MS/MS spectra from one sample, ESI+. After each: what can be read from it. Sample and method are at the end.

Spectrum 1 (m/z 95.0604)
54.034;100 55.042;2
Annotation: Ion formula C5H7N2+; adduct and structure open. Retention 3.4 min. CE 53.
Peak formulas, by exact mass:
  54.034 C3H4N+ (loss of C2H3N)

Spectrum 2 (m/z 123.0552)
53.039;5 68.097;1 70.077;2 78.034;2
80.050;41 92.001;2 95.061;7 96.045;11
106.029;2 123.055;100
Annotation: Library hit: Nicotinamide; C6H6N2O; [M+H]+; NC(=O)c1cccnc1. Retention 3.4 min. CE 53.
Peak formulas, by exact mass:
  123.055 C6H7N2O+ (precursor)
  106.029 C6H4NO+ (loss of NH3)
  96.045 C5H6NO+ (loss of HCN)
  80.050 C5H6N+ (loss of HNCO)
  78.034 C5H4N+ (loss of CH3NO)
  53.039 C4H5+ (loss of C2H2N2O)

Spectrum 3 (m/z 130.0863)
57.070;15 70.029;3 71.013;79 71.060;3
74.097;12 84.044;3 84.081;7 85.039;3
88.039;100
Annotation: Likely formula C6H11NO2 ([M+H]+, ion C6H12NO2+). Retention 3.5 min. CE 53.
Structure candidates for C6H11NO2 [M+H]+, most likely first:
  CC(C)NC(=O)C=CO (in silico): 0.09
  3-propoxyprop-2-enamide, CCCOC=CC(N)=O: 0.03
  3-hydroxy-N-propylprop-2-enamide, CCCNC(=O)C=CO: 0.03
  other: 0.85
Peak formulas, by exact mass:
  88.039 C3H6NO2+ (loss of C3H6)
  84.081 C5H10N+ (loss of CH2O2)
  74.097 C4H12N+ (loss of C2O2)
  71.013 C3H3O2+ (loss of C3H9N)
  57.070 C4H9+ (loss of C2H3NO2)

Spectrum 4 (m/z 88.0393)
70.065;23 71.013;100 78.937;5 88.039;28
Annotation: Ion formula C3H6NO2+; adduct and structure open. Retention 3.5 min. CE 53.
Peak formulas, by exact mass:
  88.039 C3H6NO2+ (precursor)
  71.013 C3H3O2+ (loss of NH3)

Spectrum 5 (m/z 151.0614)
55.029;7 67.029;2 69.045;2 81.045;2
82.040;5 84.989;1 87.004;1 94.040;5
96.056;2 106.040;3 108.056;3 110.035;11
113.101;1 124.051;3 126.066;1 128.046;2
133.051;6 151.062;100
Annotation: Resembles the [M+H]+ spectrum of Hypoxanthine (O=c1[nH]cnc2[nH]cnc12, m/z 137.0458); the precursor differs by +CH2. Likely C6H6N4O, observed as [M+H]+. The link is tentative. Retention 3.5 min. CE 53.
Peak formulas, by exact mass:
  151.062 C6H7N4O+ (precursor)
  133.051 C6H5N4+ (loss of H2O)
  124.051 C5H6N3O+ (loss of HCN)
  110.035 C4H4N3O+ (loss of C2H3N)
  108.056 C5H6N3+ (loss of HNCO)
  106.040 C5H4N3+ (loss of CH3NO)
  96.056 C4H6N3+ (loss of C2HNO)
  94.040 C4H4N3+ (loss of C2H3NO)
  82.040 C3H4N3+ (loss of C3H3NO)
  81.045 C4H5N2+ (loss of C2H2N2O)
  69.045 C3H5N2+ (loss of C3H2N2O)
  67.029 C3H3N2+ (loss of C3H4N2O)
  55.029 C2H3N2+ (loss of C4H4N2O)

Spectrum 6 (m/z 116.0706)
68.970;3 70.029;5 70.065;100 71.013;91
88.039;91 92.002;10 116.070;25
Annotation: Likely formula C5H9NO2 ([M+H]+, ion C5H10NO2+). Retention 3.6 min. CE 53.
Peak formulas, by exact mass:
  116.070 C5H10NO2+ (precursor)
  88.039 C3H6NO2+ (loss of C2H4)
  71.013 C3H3O2+ (loss of C2H7N)
  70.065 C4H8N+ (loss of CH2O2)
  70.029 C3H4NO+ (loss of C2H6O)

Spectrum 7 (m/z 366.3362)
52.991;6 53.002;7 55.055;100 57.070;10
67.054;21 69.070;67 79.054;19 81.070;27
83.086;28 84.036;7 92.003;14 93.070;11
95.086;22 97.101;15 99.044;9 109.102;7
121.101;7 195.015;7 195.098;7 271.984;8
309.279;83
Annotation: Ion formula C23H44NO2+; adduct and structure open. Retention 3.6 min. CE 53.
Peak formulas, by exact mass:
  309.279 C20H37O2+ (loss of C3H7N)
  121.101 C9H13+
  109.102 C8H13+
  99.044 C5H7O2+
  97.101 C7H13+
  95.086 C7H11+
  93.070 C7H9+
  83.086 C6H11+
  81.070 C6H9+
  79.054 C6H7+
  69.070 C5H9+
  67.054 C5H7+
  57.070 C4H9+
  55.055 C4H7+
  53.002 C3HO+

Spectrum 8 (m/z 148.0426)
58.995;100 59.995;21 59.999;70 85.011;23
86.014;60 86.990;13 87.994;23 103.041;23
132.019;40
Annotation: Ion formula C5H10NO2S+; adduct and structure open. Retention 3.7 min. CE 53.
Peak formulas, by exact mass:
  86.990 C3H3OS+ (loss of C2H7NO)
  85.011 C4H5S+ (loss of CH5NO2)
  58.995 C2H3S+ (loss of C3H7NO2)

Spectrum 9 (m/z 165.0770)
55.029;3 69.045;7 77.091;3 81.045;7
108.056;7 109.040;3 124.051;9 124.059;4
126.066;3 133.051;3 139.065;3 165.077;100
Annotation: Ion formula C7H9N4O+; adduct and structure open. Likely class: Imidazopyrimidines. Retention 3.7 min. CE 53.
Peak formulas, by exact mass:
  165.077 C7H9N4O+ (precursor)
  133.051 C6H5N4+ (loss of CH4O)
  126.066 C5H8N3O+ (loss of C2HN)
  124.051 C5H6N3O+ (loss of C2H3N)
  109.040 C5H5N2O+ (loss of C2H4N2)
  108.056 C5H6N3+ (loss of C2H3NO)
  81.045 C4H5N2+ (loss of C3H4N2O)
  69.045 C3H5N2+ (loss of C4H4N2O)
  55.029 C2H3N2+

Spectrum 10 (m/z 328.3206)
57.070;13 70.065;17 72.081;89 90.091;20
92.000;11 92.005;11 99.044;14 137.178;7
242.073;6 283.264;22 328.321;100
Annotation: Likely formula C20H41NO2 ([M+H]+, ion C20H42NO2+). Retention 3.7 min. CE 53.
Structure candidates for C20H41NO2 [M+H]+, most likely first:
  2-(dimethylamino)ethyl hexadecanoate, CCCCCCCCCCCCCCCC(=O)OCCN(C)C: 0.16
  1-(dimethylamino)ethyl hexadecanoate, CCCCCCCCCCCCCCCC(=O)OC(C)N(C)C: 0.09
  other: 0.75
Peak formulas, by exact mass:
  328.321 C20H42NO2+ (precursor)
  283.264 C18H35O2+ (loss of C2H7N)
  99.044 C5H7O2+
  90.091 C4H12NO+
  72.081 C4H10N+
  70.065 C4H8N+
  57.070 C4H9+

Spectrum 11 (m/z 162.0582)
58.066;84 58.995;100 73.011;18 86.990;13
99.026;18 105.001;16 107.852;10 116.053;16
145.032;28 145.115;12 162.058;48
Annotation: Likely formula C6H11NO2S ([M+H]+, ion C6H12NO2S+). Retention 3.8 min. CE 53.
Structure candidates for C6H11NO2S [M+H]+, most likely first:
  CC1(C)NC(C(=O)O)CS1: 0.29
  2-ethyl-1,3-thiazolidine-4-carboxylic acid, CCC1NC(C(=O)O)CS1: 0.24
  6-methylthiomorpholine-3-carboxylic acid, CC1CNC(C(=O)O)CS1: 0.04
  other: 0.43
Peak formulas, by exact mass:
  162.058 C6H12NO2S+ (precursor)
  145.032 C6H9O2S+ (loss of NH3)
  116.053 C5H10NS+ (loss of CH2O2)
  105.001 C3H5O2S+ (loss of C3H7N)
  99.026 C5H7S+ (loss of CH5NO2)
  86.990 C3H3OS+ (loss of C3H9NO)
  73.011 C3H5S+ (loss of C3H7NO2)
  58.995 C2H3S+
  58.066 C3H8N+

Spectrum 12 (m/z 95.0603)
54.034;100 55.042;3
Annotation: Ion formula C5H7N2+; adduct and structure open. Retention 3.8 min. CE 53.
Peak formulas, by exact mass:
  54.034 C3H4N+ (loss of C2H3N)

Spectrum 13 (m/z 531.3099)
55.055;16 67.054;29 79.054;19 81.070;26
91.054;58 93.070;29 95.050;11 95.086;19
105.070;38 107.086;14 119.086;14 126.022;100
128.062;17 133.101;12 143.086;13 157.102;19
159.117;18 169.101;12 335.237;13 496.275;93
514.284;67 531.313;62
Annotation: Formula only (level 4): C26H43NO7S, [M+NH4]+. Retention 3.8 min. CE 53.
Peak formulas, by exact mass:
  531.313 C26H47N2O7S+ (precursor)
  514.284 C26H44NO7S+ (loss of NH3)
  496.275 C26H42NO6S+ (loss of H2O + NH3)
  169.101 C13H13+
  159.117 C12H15+
  157.102 C12H13+
  143.086 C11H11+
  133.101 C10H13+
  128.062 C10H8+•
  126.022 C2H8NO3S+
  119.086 C9H11+
  107.086 C8H11+
  105.070 C8H9+
  95.086 C7H11+
  95.050 C6H7O+
  93.070 C7H9+
  91.054 C7H7+
  81.070 C6H9+
  79.054 C6H7+
  67.054 C5H7+
  55.055 C4H7+

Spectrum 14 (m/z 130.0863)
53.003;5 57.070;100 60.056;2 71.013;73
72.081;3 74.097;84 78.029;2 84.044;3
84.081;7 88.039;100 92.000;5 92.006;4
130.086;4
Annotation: Likely formula C6H11NO2 ([M+H]+, ion C6H12NO2+). Retention 3.9 min. CE 53.
Structure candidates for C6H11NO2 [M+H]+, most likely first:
  CC(C)NC(=O)C=CO (in silico): 0.09
  3-propoxyprop-2-enamide, CCCOC=CC(N)=O: 0.03
  3-hydroxy-N-propylprop-2-enamide, CCCNC(=O)C=CO: 0.03
  other: 0.85
Peak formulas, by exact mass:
  130.086 C6H12NO2+ (precursor)
  88.039 C3H6NO2+ (loss of C3H6)
  84.081 C5H10N+ (loss of CH2O2)
  74.097 C4H12N+ (loss of C2O2)
  71.013 C3H3O2+ (loss of C3H9N)
  57.070 C4H9+ (loss of C2H3NO2)
  53.003 C3HO+ (loss of C3H11NO)

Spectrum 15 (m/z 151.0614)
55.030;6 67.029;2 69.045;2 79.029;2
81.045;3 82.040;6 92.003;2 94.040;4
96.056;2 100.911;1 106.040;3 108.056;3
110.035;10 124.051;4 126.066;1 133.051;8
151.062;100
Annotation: Level 3: related to the [M+H]+ ion of Hypoxanthine, O=c1[nH]cnc2[nH]cnc12, with +CH2 (+14.0157 Da). That gives C6H6N4O ([M+H]+). The formula is firmer than the structure. Retention 3.9 min. CE 53.
Peak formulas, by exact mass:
  151.062 C6H7N4O+ (precursor)
  133.051 C6H5N4+ (loss of H2O)
  124.051 C5H6N3O+ (loss of HCN)
  110.035 C4H4N3O+ (loss of C2H3N)
  108.056 C5H6N3+ (loss of HNCO)
  106.040 C5H4N3+ (loss of CH3NO)
  96.056 C4H6N3+ (loss of C2HNO)
  94.040 C4H4N3+ (loss of C2H3NO)
  82.040 C3H4N3+ (loss of C3H3NO)
  81.045 C4H5N2+ (loss of C2H2N2O)
  79.029 C4H3N2+ (loss of C2H4N2O)
  69.045 C3H5N2+ (loss of C3H2N2O)
  67.029 C3H3N2+ (loss of C3H4N2O)
  55.030 C2H3N2+ (loss of C4H4N2O)

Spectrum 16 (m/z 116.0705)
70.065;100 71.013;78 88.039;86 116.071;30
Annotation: Likely formula C5H9NO2 ([M+H]+, ion C5H10NO2+). Retention 4.0 min. CE 53.
Peak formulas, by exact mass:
  116.071 C5H10NO2+ (precursor)
  88.039 C3H6NO2+ (loss of C2H4)
  71.013 C3H3O2+ (loss of C2H7N)
  70.065 C4H8N+ (loss of CH2O2)

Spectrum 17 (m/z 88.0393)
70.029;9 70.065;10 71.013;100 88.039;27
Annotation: Ion formula C3H6NO2+; adduct and structure open. Retention 4.1 min. CE 53.
Peak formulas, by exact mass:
  88.039 C3H6NO2+ (precursor)
  71.013 C3H3O2+ (loss of NH3)
  70.029 C3H4NO+ (loss of H2O)

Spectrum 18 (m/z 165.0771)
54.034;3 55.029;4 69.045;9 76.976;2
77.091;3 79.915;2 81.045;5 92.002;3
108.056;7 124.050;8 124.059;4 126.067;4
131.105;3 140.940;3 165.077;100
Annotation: Ion formula C7H9N4O+; adduct and structure open. Likely class: Imidazopyrimidines. Retention 4.1 min. CE 53.
Peak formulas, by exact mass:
  165.077 C7H9N4O+ (precursor)
  126.067 C5H8N3O+ (loss of C2HN)
  124.050 C5H6N3O+ (loss of C2H3N)
  108.056 C5H6N3+ (loss of C2H3NO)
  81.045 C4H5N2+ (loss of C3H4N2O)
  69.045 C3H5N2+ (loss of C4H4N2O)
  55.029 C2H3N2+
  54.034 C3H4N+

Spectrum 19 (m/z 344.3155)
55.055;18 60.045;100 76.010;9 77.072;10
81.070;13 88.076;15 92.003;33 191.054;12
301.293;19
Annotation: Ion formula C20H42NO3+; adduct and structure open. Retention 4.1 min. CE 53.
Peak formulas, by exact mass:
  88.076 C4H10NO+
  81.070 C6H9+
  60.045 C2H6NO+
  55.055 C4H7+

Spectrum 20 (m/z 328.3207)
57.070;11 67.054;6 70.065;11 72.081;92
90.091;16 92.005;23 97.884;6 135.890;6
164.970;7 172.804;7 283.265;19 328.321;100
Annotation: Likely formula C20H41NO2 ([M+H]+, ion C20H42NO2+). Retention 4.1 min. CE 53.
Structure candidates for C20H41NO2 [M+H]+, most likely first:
  2-(dimethylamino)ethyl hexadecanoate, CCCCCCCCCCCCCCCC(=O)OCCN(C)C: 0.16
  1-(dimethylamino)ethyl hexadecanoate, CCCCCCCCCCCCCCCC(=O)OC(C)N(C)C: 0.09
  other: 0.75
Peak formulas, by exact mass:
  328.321 C20H42NO2+ (precursor)
  90.091 C4H12NO+
  72.081 C4H10N+
  70.065 C4H8N+
  67.054 C5H7+
  57.070 C4H9+

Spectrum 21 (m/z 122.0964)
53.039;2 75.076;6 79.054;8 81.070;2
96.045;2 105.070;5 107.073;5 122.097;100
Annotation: Likely formula C8H11N ([M+H]+, ion C8H12N+). Retention 4.2 min. CE 53.
Structure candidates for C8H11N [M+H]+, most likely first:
  2,4,6-Trimethylpyridine, Cc1cc(C)nc(C)c1: 0.35
  3,5-Xylidine, Cc1cc(C)cc(N)c1: 0.04
  2,3,6-trimethylpyridine, Cc1ccc(C)c(C)n1: 0.03
  other: 0.58
Peak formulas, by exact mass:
  122.097 C8H12N+ (precursor)
  107.073 C7H9N+•
  105.070 C8H9+ (loss of NH3)
  81.070 C6H9+ (loss of C2H3N)
  79.054 C6H7+ (loss of C2H5N)
  53.039 C4H5+ (loss of C4H7N)

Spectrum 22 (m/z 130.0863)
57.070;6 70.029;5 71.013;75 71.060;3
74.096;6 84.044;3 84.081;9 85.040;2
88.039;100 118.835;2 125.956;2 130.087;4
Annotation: Likely formula C6H11NO2 ([M+H]+, ion C6H12NO2+). Retention 4.3 min. CE 53.
Structure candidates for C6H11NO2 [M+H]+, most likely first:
  CC(C)NC(=O)C=CO (in silico): 0.09
  3-propoxyprop-2-enamide, CCCOC=CC(N)=O: 0.03
  3-hydroxy-N-propylprop-2-enamide, CCCNC(=O)C=CO: 0.03
  other: 0.85
Peak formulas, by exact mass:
  130.087 C6H12NO2+ (precursor)
  88.039 C3H6NO2+ (loss of C3H6)
  84.081 C5H10N+ (loss of CH2O2)
  74.096 C4H12N+ (loss of C2O2)
  71.013 C3H3O2+ (loss of C3H9N)
  70.029 C3H4NO+ (loss of C3H8O)
  57.070 C4H9+ (loss of C2H3NO2)

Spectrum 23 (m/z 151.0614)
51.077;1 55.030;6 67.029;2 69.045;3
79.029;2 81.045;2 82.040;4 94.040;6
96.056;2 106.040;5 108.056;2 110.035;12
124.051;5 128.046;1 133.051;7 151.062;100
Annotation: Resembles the [M+H]+ spectrum of Hypoxanthine (O=c1[nH]cnc2[nH]cnc12, m/z 137.0458); the precursor differs by +CH2. So [M+H]+ of C6H6N4O. Treat the relationship as a lead only. Retention 4.3 min. CE 53.
Peak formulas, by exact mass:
  151.062 C6H7N4O+ (precursor)
  133.051 C6H5N4+ (loss of H2O)
  124.051 C5H6N3O+ (loss of HCN)
  110.035 C4H4N3O+ (loss of C2H3N)
  108.056 C5H6N3+ (loss of HNCO)
  106.040 C5H4N3+ (loss of CH3NO)
  96.056 C4H6N3+ (loss of C2HNO)
  94.040 C4H4N3+ (loss of C2H3NO)
  82.040 C3H4N3+ (loss of C3H3NO)
  81.045 C4H5N2+ (loss of C2H2N2O)
  79.029 C4H3N2+ (loss of C2H4N2O)
  69.045 C3H5N2+ (loss of C3H2N2O)
  67.029 C3H3N2+ (loss of C3H4N2O)
  55.030 C2H3N2+ (loss of C4H4N2O)

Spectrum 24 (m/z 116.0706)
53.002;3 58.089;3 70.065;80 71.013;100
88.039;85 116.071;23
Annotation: Likely formula C5H9NO2 ([M+H]+, ion C5H10NO2+). Retention 4.3 min. CE 53.
Peak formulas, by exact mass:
  116.071 C5H10NO2+ (precursor)
  88.039 C3H6NO2+ (loss of C2H4)
  71.013 C3H3O2+ (loss of C2H7N)
  70.065 C4H8N+ (loss of CH2O2)

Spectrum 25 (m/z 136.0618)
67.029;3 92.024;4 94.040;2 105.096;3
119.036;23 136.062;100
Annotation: Ion formula C5H6N5+; adduct and structure open. Retention 4.4 min. CE 53.
Peak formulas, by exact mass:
  136.062 C5H6N5+ (precursor)
  119.036 C5H3N4+ (loss of NH3)
  94.040 C4H4N3+ (loss of CH2N2)
  92.024 C4H2N3+ (loss of CH4N2)
  67.029 C3H3N2+ (loss of C2H3N3)

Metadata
Acquired on: Thermo Q Exactive Orbitrap
Run type: pooled QC
This injection: material: Duodenum; chromatography: HILIC; Merck SeQuant ZIC-HILIC (150 x 2.1 mm, 5 µm); treatment group: Quality Control
Data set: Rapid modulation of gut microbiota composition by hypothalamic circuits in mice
